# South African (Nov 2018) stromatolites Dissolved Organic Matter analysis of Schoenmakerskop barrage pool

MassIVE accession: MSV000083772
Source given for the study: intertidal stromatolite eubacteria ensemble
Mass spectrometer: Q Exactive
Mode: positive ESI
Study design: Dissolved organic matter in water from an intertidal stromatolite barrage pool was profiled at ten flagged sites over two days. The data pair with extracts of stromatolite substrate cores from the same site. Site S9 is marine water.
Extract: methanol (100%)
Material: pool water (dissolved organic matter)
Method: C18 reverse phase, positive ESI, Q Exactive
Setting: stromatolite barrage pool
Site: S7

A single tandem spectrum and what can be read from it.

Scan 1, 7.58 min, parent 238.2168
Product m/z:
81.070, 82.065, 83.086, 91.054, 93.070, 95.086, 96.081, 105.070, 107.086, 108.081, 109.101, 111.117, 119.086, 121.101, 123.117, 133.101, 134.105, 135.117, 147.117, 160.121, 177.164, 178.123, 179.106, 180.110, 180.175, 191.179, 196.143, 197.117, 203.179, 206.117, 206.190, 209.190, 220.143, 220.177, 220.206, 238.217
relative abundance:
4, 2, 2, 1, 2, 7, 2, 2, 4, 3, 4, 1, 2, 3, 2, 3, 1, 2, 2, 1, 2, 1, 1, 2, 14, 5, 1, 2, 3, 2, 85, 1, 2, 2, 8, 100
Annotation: Ion formula C15H28NO+; adduct and structure open.
Peaks:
- 81.070 = C6H9+
- 95.086 = C7H11+
- 107.086 = C8H11+
- 108.081 = C7H10N+
- 109.101 = C8H13+
- 180.175 = C12H22N+
- 191.179 = C14H23+
- 203.179 = C15H23+
- 206.190 = C14H24N+
- 220.206 = C15H26N+
- 238.217 = C15H28NO+ precursor
